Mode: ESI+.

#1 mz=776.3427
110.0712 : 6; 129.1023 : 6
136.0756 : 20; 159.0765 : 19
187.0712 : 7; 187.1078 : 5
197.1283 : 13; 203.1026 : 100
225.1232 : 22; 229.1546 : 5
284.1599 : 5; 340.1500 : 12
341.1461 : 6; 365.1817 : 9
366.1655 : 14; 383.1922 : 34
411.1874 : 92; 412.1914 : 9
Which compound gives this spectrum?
Ion C35H50N7O13+, likely [M+H]+ of C35H49N7O13; structure open. Class: Polypeptides. Confidence 0.92. Eluted at 2.8 min.
Candidates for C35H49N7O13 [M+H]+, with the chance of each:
- CC(C)CC(NC(=O)C1CCC(=O)N1)C(=O)NC(CC(=O)O)C(=O)NC(C)C(=O)NC(Cc1ccc(O)cc1)C(=O)N1CCCC1C(=O)NC(CO)C(=O)O (in silico), p=0.10
- none of these, p=0.90
Peaks:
- 110.0712 C5H8N3+
- 129.1023 C6H13N2O+
- 136.0756 C8H10NO+
- 159.0765 C6H11N2O3+
- 187.0712 C7H11N2O4+
- 187.1078 C8H15N2O3+
- 197.1283 C10H17N2O2+
- 203.1026 C8H15N2O4+
- 225.1232 C11H17N2O3+
- 229.1546 C11H21N2O3+
- 284.1599 C13H22N3O4+

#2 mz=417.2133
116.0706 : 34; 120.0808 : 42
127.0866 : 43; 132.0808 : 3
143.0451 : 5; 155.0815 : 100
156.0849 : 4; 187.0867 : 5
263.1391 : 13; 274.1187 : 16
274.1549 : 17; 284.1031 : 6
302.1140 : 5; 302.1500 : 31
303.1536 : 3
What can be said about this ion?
Ion C21H29N4O5+, likely [M+H]+ of C21H28N4O5; structure open. Class: Polypeptides. Confidence 1.00. Eluted at 2.5 min.
Candidates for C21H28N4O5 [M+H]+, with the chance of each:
- NCC(=O)N1CCCC1C(=O)NC(Cc1ccccc1)C(=O)N1CCCC1C(=O)O (in silico), p=0.16
- none of these, p=0.84
Peaks:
- 116.0706 C5H10NO2+
- 120.0808 C8H10N+
- 127.0866 C6H11N2O+
- 143.0451 C5H7N2O3+
- 155.0815 C7H11N2O2+
- 187.0867 C11H11N2O+
- 263.1391 C14H19N2O3+
- 274.1187 C14H16N3O3+
- 274.1549 C15H20N3O2+
- 284.1031 C15H14N3O3+
- 302.1140 C15H16N3O4+
- 302.1500 C16H20N3O3+

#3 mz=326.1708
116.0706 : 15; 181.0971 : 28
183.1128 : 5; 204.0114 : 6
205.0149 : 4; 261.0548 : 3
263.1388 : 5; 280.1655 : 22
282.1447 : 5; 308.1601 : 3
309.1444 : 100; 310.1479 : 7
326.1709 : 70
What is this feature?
The ion is C15H24N3O5+. Confidence 0.99. Eluted at 2.9 min.
Peaks:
- 116.0706 C5H10NO2+
- 181.0971 C9H13N2O2+
- 183.1128 C9H15N2O2+
- 263.1388 C14H19N2O3+
- 280.1655 C14H22N3O3+
- 282.1447 C13H20N3O4+
- 309.1444 C15H21N2O5+
- 326.1709 C15H24N3O5+ precursor

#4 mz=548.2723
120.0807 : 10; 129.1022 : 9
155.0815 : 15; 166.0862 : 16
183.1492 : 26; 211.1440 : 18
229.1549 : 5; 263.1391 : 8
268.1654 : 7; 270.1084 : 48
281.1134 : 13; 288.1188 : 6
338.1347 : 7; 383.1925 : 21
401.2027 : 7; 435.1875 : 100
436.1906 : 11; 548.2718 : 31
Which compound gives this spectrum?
Ion C26H38N5O8+, likely [M+H]+ of C26H37N5O8; structure open. Class: Polypeptides. Confidence 1.00. Eluted at 2.8 min.
Peaks:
- 120.0807 C8H10N+
- 129.1022 C6H13N2O+
- 155.0815 C7H11N2O2+
- 166.0862 C9H12NO2+
- 183.1492 C10H19N2O+
- 211.1440 C11H19N2O2+
- 229.1549 C11H21N2O3+
- 263.1391 C14H19N2O3+
- 268.1654 C13H22N3O3+
- 270.1084 C11H16N3O5+
- 281.1134 C13H17N2O5+
- 288.1188 C11H18N3O6+
- 338.1347 C15H20N3O6+
- 383.1925 C17H27N4O6+
- 401.2027 C17H29N4O7+
- 435.1875 C20H27N4O7+
- 548.2718 C26H38N5O8+ precursor

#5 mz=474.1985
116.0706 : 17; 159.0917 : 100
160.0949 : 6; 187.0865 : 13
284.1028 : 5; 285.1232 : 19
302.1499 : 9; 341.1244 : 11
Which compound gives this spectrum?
Ion C22H28N5O7+, likely [M+H]+ of C22H27N5O7; structure open. Confidence 1.00. Eluted at 2.5 min.
Candidates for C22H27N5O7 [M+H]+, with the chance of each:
- NCC(=O)NC(CC(=O)O)C(=O)NC(Cc1c[nH]c2ccccc12)C(=O)N1CCCC1C(=O)O (in silico), p=0.22
- none of these, p=0.78
Peaks:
- 116.0706 C5H10NO2+
- 159.0917 C10H11N2+
- 187.0865 C11H11N2O+
- 284.1028 C15H14N3O3+
- 285.1232 C16H17N2O3+
- 302.1499 C16H20N3O3+
- 341.1244 C17H17N4O4+

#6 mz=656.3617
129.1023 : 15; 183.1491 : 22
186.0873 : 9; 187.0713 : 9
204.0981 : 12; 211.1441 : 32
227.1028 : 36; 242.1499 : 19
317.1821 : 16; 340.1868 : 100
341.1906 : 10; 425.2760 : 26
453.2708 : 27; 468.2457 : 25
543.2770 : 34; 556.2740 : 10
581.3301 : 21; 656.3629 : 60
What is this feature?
Ion C29H50N7O10+, likely [M+H]+ of C29H49N7O10; structure open. Confidence 0.91. Eluted at 2.6 min.
Peaks:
- 129.1023 C6H13N2O+
- 183.1491 C10H19N2O+
- 186.0873 C7H12N3O3+
- 187.0713 C7H11N2O4+
- 204.0981 C7H14N3O4+
- 211.1441 C11H19N2O2+
- 242.1499 C11H20N3O3+
- 317.1821 C13H25N4O5+
- 468.2457 C21H34N5O7+
- 543.2770 C23H39N6O9+
- 581.3301 C27H45N6O8+
- 656.3629 C29H50N7O10+ precursor

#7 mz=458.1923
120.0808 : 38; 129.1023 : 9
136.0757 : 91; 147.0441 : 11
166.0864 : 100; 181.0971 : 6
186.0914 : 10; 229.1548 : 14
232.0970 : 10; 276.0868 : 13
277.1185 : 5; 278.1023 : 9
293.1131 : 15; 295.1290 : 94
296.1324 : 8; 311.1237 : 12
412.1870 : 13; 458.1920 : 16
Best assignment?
Ion C23H28N3O7+, likely [M+H]+ of C23H27N3O7; structure open. Class: Carboxylic acids and derivatives. Confidence 1.00. Eluted at 2.5 min.
Candidates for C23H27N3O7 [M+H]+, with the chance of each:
- NC(Cc1ccc(O)cc1)C(=O)NC(CCC(=O)NC(Cc1ccccc1)C(=O)O)C(=O)O (in silico), p=0.16
- none of these, p=0.84
Peaks:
- 120.0808 C8H10N+
- 129.1023 C6H13N2O+
- 136.0757 C8H10NO+
- 147.0441 C9H7O2+
- 166.0864 C9H12NO2+
- 181.0971 C9H13N2O2+
- 186.0914 C12H12NO+
- 229.1548 C11H21N2O3+
- 232.0970 C13H14NO3+
- 276.0868 C14H14NO5+
- 277.1185 C14H17N2O4+
- 278.1023 C14H16NO5+
- 293.1131 C14H17N2O5+
- 295.1290 C14H19N2O5+
- 311.1237 C14H19N2O6+
- 412.1870 C22H26N3O5+
- 458.1920 C23H28N3O7+ precursor

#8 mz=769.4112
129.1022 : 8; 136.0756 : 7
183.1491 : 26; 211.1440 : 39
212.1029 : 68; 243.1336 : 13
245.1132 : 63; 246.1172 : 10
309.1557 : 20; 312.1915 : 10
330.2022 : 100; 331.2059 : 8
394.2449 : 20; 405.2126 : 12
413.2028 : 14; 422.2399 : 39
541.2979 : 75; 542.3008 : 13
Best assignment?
Ion C34H57N8O12+, likely [M+H]+ of C34H56N8O12; structure open. Confidence 0.93. Eluted at 2.8 min.
Peaks:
- 129.1022 C6H13N2O+
- 136.0756 C8H10NO+
- 183.1491 C10H19N2O+
- 211.1440 C11H19N2O2+
- 212.1029 C9H14N3O3+
- 243.1336 C11H19N2O4+

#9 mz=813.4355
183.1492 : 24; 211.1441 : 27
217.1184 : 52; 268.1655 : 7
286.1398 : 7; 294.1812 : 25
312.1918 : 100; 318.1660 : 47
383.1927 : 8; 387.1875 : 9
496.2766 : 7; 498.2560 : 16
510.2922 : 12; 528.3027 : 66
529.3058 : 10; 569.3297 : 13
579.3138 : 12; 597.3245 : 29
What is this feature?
Ion C36H61N8O13+, likely [M+H]+ of C36H60N8O13; structure open. Confidence 0.93. Eluted at 2.5 min.
Peaks:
- 183.1492 C10H19N2O+
- 211.1441 C11H19N2O2+
- 217.1184 C9H17N2O4+
- 268.1655 C13H22N3O3+
- 294.1812 C15H24N3O3+

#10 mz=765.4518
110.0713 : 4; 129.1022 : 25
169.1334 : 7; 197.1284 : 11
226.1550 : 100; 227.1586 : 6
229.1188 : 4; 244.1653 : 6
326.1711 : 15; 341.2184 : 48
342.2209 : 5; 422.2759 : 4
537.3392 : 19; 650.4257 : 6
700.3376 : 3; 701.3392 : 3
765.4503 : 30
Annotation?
Ion C36H61N8O10+, likely [M+H]+ of C36H60N8O10; structure open. Class: Carboxylic acids and derivatives. Confidence 0.97. Eluted at 2.7 min.
Peaks:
- 129.1022 C6H13N2O+
- 169.1334 C9H17N2O+
- 197.1284 C10H17N2O2+
- 226.1550 C11H20N3O2+
- 244.1653 C11H22N3O3+
- 650.4257 C32H56N7O7+
- 765.4503 C36H61N8O10+ precursor

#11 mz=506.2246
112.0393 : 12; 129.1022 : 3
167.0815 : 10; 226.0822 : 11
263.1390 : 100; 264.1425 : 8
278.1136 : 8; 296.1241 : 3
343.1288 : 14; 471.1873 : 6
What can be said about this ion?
Ion C23H32N5O8+, likely [M+H]+ of C23H31N5O8; structure open. Confidence 0.96. Eluted at 2.8 min.
Candidates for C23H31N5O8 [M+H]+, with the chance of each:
- CC(=O)NC(CO)C(=O)NC(CC(N)=O)C(=O)N1CCCC1C(=O)NC(Cc1ccccc1)C(=O)O (in silico), p=0.16
- none of these, p=0.84
Peaks:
- 112.0393 C5H6NO2+
- 167.0815 C8H11N2O2+
- 226.0822 C9H12N3O4+
- 263.1390 C14H19N2O3+
- 278.1136 C13H16N3O4+
- 343.1288 C18H19N2O5+
- 471.1873 C23H27N4O7+

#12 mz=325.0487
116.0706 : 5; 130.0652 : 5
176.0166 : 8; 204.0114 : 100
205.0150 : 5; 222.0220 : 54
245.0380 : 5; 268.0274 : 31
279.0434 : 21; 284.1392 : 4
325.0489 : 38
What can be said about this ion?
Ion C13H13N2O6S+, likely [M+H]+ of C13H12N2O6S; structure open. Class: Carboxylic acids and derivatives. Confidence 0.95. Eluted at 2.8 min.
Peaks:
- 130.0652 C9H8N+
- 176.0166 C9H6NOS+
- 204.0114 C10H6NO2S+
- 222.0220 C10H8NO3S+
- 245.0380 C12H9N2O2S+
- 268.0274 C11H10NO5S+
- 279.0434 C12H11N2O4S+
- 325.0489 C13H13N2O6S+ precursor

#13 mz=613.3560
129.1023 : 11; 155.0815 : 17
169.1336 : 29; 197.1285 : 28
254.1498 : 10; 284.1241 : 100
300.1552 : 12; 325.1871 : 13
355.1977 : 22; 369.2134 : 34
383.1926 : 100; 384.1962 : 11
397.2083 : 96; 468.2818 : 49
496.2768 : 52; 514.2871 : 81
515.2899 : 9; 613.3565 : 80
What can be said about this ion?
Ion C28H49N6O9+, likely [M+H]+ of C28H48N6O9; structure open. Confidence 0.93. Eluted at 2.6 min.
Peaks:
- 129.1023 C6H13N2O+
- 155.0815 C7H11N2O2+
- 169.1336 C9H17N2O+
- 197.1285 C10H17N2O2+
- 254.1498 C12H20N3O3+
- 284.1241 C12H18N3O5+
- 300.1552 C13H22N3O5+
- 383.1926 C17H27N4O6+
- 397.2083 C18H29N4O6+
- 468.2818 C22H38N5O6+
- 496.2768 C23H38N5O7+
- 514.2871 C23H40N5O8+
- 613.3565 C28H49N6O9+ precursor

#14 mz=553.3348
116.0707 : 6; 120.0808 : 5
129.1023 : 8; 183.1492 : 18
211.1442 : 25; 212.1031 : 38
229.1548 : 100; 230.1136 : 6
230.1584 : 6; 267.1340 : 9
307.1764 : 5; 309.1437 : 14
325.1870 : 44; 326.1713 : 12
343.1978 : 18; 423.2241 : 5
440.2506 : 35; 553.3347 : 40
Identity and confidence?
Ion C26H45N6O7+, likely [M+H]+ of C26H44N6O7; structure open. Confidence 0.94. Eluted at 2.7 min.
Peaks:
- 116.0707 C5H10NO2+
- 120.0808 C8H10N+
- 129.1023 C6H13N2O+
- 183.1492 C10H19N2O+
- 211.1442 C11H19N2O2+
- 212.1031 C9H14N3O3+
- 229.1548 C11H21N2O3+
- 230.1136 C9H16N3O4+
- 309.1437 C15H21N2O5+
- 325.1870 C15H25N4O4+
- 326.1713 C15H24N3O5+
- 343.1978 C15H27N4O5+
- 423.2241 C20H31N4O6+
- 440.2506 C20H34N5O6+
- 553.3347 C26H45N6O7+ precursor

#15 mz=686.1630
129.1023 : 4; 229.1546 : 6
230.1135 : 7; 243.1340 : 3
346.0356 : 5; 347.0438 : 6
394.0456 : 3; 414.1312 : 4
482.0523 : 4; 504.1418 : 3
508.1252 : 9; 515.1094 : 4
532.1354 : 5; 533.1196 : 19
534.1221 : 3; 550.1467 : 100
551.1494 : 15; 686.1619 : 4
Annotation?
The ion is best explained as C20H37N3O21P+. Eluted at 2.8 min.
Peaks:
- 229.1546 C11H21N2O3+
- 230.1135 C9H16N3O4+
- 686.1619 C20H37N3O21P+ precursor

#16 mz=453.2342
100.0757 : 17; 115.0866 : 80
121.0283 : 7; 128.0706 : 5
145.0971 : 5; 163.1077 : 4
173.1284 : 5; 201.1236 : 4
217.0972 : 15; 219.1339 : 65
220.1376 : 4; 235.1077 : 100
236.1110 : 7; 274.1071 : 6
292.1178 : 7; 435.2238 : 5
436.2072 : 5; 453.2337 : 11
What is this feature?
Ion C21H33N4O7+, likely [M+H]+ of C21H32N4O7; structure open. Confidence 0.97. Eluted at 2.8 min.
Peaks:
- 100.0757 C5H10NO+
- 115.0866 C5H11N2O+
- 121.0283 C7H5O2+
- 128.0706 C6H10NO2+
- 145.0971 C6H13N2O2+
- 163.1077 C6H15N2O3+
- 173.1284 C8H17N2O2+
- 217.0972 C12H13N2O2+
- 219.1339 C9H19N2O4+
- 235.1077 C12H15N2O3+
- 274.1071 C15H16NO4+
- 292.1178 C15H18NO5+
- 435.2238 C21H31N4O6+
- 436.2072 C21H30N3O7+
- 453.2337 C21H33N4O7+ precursor

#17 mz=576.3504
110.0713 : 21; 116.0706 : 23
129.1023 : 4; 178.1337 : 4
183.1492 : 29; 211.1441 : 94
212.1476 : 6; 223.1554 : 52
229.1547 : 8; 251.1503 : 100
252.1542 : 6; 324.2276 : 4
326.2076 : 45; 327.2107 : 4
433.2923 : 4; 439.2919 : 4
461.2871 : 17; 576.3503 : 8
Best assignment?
Ion C28H46N7O6+, likely [M+H]+ of C28H45N7O6; structure open. Class: Polypeptides. Confidence 1.00. Eluted at 2.8 min.
Candidates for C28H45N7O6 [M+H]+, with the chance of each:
- CC(C)CC(NC(=O)C1CCCN1C(=O)C(CC(C)C)NC(=O)C(N)Cc1cnc[nH]1)C(=O)N1CCCC1C(=O)O, p=0.13
- CCC(C)C(NC(=O)C1CCCN1C(=O)C(NC(=O)C(N)Cc1cnc[nH]1)C(C)CC)C(=O)N1CCCC1C(=O)O (in silico), p=0.04
- CCC(C)C(NC(=O)C(N)Cc1cnc[nH]1)C(=O)N1CCCC1C(=O)NC(CC(C)C)C(=O)N1CCCC1C(=O)O (in silico), p=0.03
- none of these, p=0.80
Peaks:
- 110.0713 C5H8N3+
- 116.0706 C5H10NO2+
- 183.1492 C10H19N2O+
- 211.1441 C11H19N2O2+
- 223.1554 C11H19N4O+
- 229.1547 C11H21N2O3+
- 439.2919 C22H39N4O5+
- 461.2871 C23H37N6O4+
- 576.3503 C28H46N7O6+ precursor

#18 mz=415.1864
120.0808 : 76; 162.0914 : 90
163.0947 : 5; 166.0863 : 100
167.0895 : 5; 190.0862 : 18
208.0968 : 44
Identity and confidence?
The ion is C22H27N2O6+. Class: Carboxylic acids and derivatives. Confidence 0.98. Eluted at 2.6 min.
Candidates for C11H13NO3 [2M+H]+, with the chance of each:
- N-acetylphenylalanine, CC(=O)NC(Cc1ccccc1)C(=O)O, p=0.30
- none of these, p=0.70
Peaks:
- 120.0808 C8H10N+
- 162.0914 C10H12NO+
- 166.0863 C9H12NO2+
- 190.0862 C11H12NO2+
- 208.0968 C11H14NO3+

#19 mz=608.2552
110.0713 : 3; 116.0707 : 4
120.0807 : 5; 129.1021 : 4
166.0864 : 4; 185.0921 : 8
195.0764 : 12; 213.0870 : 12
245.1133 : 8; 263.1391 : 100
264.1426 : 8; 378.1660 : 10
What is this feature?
Ion C27H38N5O11+, likely [M+H]+ of C27H37N5O11; structure open. Class: Polypeptides. Confidence 0.98. Eluted at 2.5 min.
Candidates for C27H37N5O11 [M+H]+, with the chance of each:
- CC(O)C(NC(=O)C(N)CCC(=O)O)C(=O)NC(CC(=O)O)C(=O)N1CCCC1C(=O)NC(Cc1ccccc1)C(=O)O (in silico), p=0.14
- none of these, p=0.86
Peaks:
- 120.0807 C8H10N+
- 129.1021 C6H13N2O+
- 166.0864 C9H12NO2+
- 185.0921 C8H13N2O3+
- 195.0764 C9H11N2O3+
- 213.0870 C9H13N2O4+
- 245.1133 C10H17N2O5+
- 263.1391 C14H19N2O3+
- 378.1660 C18H24N3O6+

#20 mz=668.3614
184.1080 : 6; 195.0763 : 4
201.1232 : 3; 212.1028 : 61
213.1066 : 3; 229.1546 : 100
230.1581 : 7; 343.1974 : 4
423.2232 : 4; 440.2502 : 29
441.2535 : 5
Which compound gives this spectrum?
Ion C30H50N7O10+, likely [M+H]+ of C30H49N7O10; structure open. Class: Peptidomimetics. Confidence 1.00. Eluted at 2.9 min.
Peaks:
- 184.1080 C8H14N3O2+
- 195.0763 C9H11N2O3+
- 212.1028 C9H14N3O3+
- 229.1546 C11H21N2O3+

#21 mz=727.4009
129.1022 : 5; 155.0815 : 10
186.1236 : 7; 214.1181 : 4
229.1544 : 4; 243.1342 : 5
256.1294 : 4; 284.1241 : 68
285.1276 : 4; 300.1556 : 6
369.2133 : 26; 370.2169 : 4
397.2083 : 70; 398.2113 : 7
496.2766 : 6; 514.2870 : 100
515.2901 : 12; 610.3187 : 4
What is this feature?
Ion C32H55N8O11+, likely [M+H]+ of C32H54N8O11; structure open. Class: Carboxylic acids and derivatives. Confidence 0.93. Eluted at 2.7 min.
Candidates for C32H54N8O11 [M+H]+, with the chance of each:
- CCC(C)C(NC(=O)C(CCC(=O)O)NC(=O)CNC(=O)C1CCCN1C(=O)C(NC(=O)C(N)CC(N)=O)C(C)C)C(=O)NC(C(=O)O)C(C)C (in silico), p=0.08
- CC(C)CC(NC(=O)C(CCC(=O)O)NC(=O)CNC(=O)C1CCCN1C(=O)C(NC(=O)C(N)CC(N)=O)C(C)C)C(=O)NC(C(=O)O)C(C)C (in silico), p=0.03
- none of these, p=0.89
Peaks:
- 129.1022 C6H13N2O+
- 155.0815 C7H11N2O2+
- 186.1236 C8H16N3O2+
- 514.2870 C23H40N5O8+

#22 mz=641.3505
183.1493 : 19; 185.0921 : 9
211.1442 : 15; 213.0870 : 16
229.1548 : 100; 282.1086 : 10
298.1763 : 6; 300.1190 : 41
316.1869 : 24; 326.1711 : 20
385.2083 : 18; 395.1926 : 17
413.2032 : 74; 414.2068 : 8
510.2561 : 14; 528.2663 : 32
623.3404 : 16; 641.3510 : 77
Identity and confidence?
Ion C29H49N6O10+, likely [M+H]+ of C29H48N6O10; structure open. Confidence 0.94. Eluted at 2.8 min.
Peaks:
- 183.1493 C10H19N2O+
- 185.0921 C8H13N2O3+
- 211.1442 C11H19N2O2+
- 213.0870 C9H13N2O4+
- 229.1548 C11H21N2O3+
- 282.1086 C12H16N3O5+
- 298.1763 C14H24N3O4+
- 300.1190 C12H18N3O6+
- 316.1869 C14H26N3O5+
- 326.1711 C15H24N3O5+
- 413.2032 C18H29N4O7+
- 510.2561 C23H36N5O8+
- 528.2663 C23H38N5O9+
- 623.3404 C29H47N6O9+
- 641.3510 C29H49N6O10+ precursor

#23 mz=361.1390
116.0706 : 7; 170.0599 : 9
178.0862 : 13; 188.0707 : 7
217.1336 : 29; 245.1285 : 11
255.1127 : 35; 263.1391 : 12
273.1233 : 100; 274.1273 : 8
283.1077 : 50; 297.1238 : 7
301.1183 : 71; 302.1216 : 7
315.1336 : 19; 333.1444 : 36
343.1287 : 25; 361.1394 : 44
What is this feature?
Ion C18H21N2O6+, likely [M+H]+ of C18H20N2O6; structure open. Confidence 0.84. Eluted at 2.8 min.
Peaks:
- 116.0706 C5H10NO2+
- 170.0599 C11H8NO+
- 178.0862 C10H12NO2+
- 188.0707 C11H10NO2+
- 217.1336 C13H17N2O+
- 245.1285 C14H17N2O2+
- 255.1127 C15H15N2O2+
- 263.1391 C14H19N2O3+
- 273.1233 C15H17N2O3+
- 283.1077 C16H15N2O3+
- 297.1238 C17H17N2O3+
- 301.1183 C16H17N2O4+
- 315.1336 C17H19N2O4+
- 333.1444 C17H21N2O5+
- 343.1287 C18H19N2O5+
- 361.1394 C18H21N2O6+ precursor

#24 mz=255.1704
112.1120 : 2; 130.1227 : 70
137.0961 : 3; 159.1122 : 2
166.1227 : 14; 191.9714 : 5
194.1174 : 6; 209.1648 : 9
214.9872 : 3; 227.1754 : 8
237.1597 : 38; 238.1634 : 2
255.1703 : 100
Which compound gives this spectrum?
Ion C13H23N2O3+, likely [M+H]+ of C13H22N2O3; structure open. Class: Carboxylic acids and derivatives. Confidence 0.76. Eluted at 2.8 min.
Peaks:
- 130.1227 C7H16NO+
- 137.0961 C9H13O+
- 166.1227 C10H16NO+
- 194.1174 C11H16NO2+
- 209.1648 C12H21N2O+
- 227.1754 C12H23N2O2+
- 237.1597 C13H21N2O2+
- 255.1703 C13H23N2O3+ precursor

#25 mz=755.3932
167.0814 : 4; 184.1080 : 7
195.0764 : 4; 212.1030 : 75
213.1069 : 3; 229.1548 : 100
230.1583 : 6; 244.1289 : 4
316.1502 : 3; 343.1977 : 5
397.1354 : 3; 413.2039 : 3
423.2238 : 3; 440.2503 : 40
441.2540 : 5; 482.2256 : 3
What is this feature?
Ion C33H55N8O12+, likely [M+H]+ of C33H54N8O12; structure open. Confidence 0.95. Eluted at 2.9 min.
Peaks:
- 167.0814 C8H11N2O2+
- 184.1080 C8H14N3O2+
- 195.0764 C9H11N2O3+
- 212.1030 C9H14N3O3+
- 229.1548 C11H21N2O3+

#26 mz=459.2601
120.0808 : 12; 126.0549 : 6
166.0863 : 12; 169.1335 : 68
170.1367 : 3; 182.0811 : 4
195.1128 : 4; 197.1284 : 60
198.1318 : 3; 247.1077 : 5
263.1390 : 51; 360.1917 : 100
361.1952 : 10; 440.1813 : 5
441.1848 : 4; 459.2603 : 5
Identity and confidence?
Ion C24H35N4O5+, likely [M+H]+ of C24H34N4O5; structure open. Confidence 0.98. Eluted at 2.8 min.
Candidates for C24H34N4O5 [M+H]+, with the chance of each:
- CC(C)C(N)C(=O)N1CCCC1C(=O)N1CCCC1C(=O)NC(Cc1ccccc1)C(=O)O (in silico), p=0.23
- none of these, p=0.77
Peaks:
- 120.0808 C8H10N+
- 126.0549 C6H8NO2+
- 166.0863 C9H12NO2+
- 169.1335 C9H17N2O+
- 197.1284 C10H17N2O2+
- 247.1077 C13H15N2O3+
- 263.1390 C14H19N2O3+
- 360.1917 C19H26N3O4+
- 459.2603 C24H35N4O5+ precursor

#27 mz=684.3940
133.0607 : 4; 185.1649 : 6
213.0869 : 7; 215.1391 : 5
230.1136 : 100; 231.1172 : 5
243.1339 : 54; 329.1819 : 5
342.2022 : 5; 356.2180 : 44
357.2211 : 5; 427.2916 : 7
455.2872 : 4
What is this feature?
Ion C31H54N7O10+, likely [M+H]+ of C31H53N7O10; structure open. Class: Carboxylic acids and derivatives. Confidence 0.93. Eluted at 2.8 min.
Peaks:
- 185.1649 C10H21N2O+
- 213.0869 C9H13N2O4+
- 215.1391 C10H19N2O3+
- 230.1136 C9H16N3O4+

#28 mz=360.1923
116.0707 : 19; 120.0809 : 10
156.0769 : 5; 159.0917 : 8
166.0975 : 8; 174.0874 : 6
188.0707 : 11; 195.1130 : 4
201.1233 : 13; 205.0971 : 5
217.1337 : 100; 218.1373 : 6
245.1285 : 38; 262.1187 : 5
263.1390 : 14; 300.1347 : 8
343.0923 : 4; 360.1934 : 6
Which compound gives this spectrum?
The ion is C19H26N3O4+. Class: Polypeptides. May be an in-source fragment. Confidence 1.00. Eluted at 2.6 min.
Peaks:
- 116.0707 C5H10NO2+
- 120.0809 C8H10N+
- 156.0769 C6H10N3O2+
- 159.0917 C10H11N2+
- 166.0975 C8H12N3O+
- 174.0874 C6H12N3O3+
- 188.0707 C11H10NO2+
- 195.1130 C10H15N2O2+
- 201.1233 C9H17N2O3+
- 205.0971 C11H13N2O2+
- 217.1337 C13H17N2O+
- 245.1285 C14H17N2O2+
- 262.1187 C13H16N3O3+
- 263.1390 C14H19N2O3+
- 300.1347 C16H18N3O3+
- 360.1934 C19H26N3O4+ precursor

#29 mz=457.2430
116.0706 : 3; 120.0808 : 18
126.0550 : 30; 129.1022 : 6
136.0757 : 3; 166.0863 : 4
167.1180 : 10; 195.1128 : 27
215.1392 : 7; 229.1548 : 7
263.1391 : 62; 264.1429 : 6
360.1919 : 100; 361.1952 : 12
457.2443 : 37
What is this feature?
Ion C24H33N4O5+, likely [M+H]+ of C24H32N4O5; structure open. Class: Polypeptides. Confidence 0.96. Eluted at 2.5 min.
Candidates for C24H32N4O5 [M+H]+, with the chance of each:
- O=C(O)C(Cc1ccccc1)NC(=O)C1CCCN1C(=O)C1CCCN1C(=O)C1CCCN1 (in silico), p=0.21
- none of these, p=0.79
Peaks:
- 120.0808 C8H10N+
- 126.0550 C6H8NO2+
- 129.1022 C6H13N2O+
- 166.0863 C9H12NO2+
- 167.1180 C9H15N2O+
- 195.1128 C10H15N2O2+
- 215.1392 C10H19N2O3+
- 229.1548 C11H21N2O3+
- 263.1391 C14H19N2O3+
- 360.1919 C19H26N3O4+
- 457.2443 C24H33N4O5+ precursor

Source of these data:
Sample origin: Streptomyces sp.
Mass spectrometer: Q Exactive
Method: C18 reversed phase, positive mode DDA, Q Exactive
Medium: ISP-2 agar
Time: 14 days
Extract: methanol
Material: culture extract
Dataset: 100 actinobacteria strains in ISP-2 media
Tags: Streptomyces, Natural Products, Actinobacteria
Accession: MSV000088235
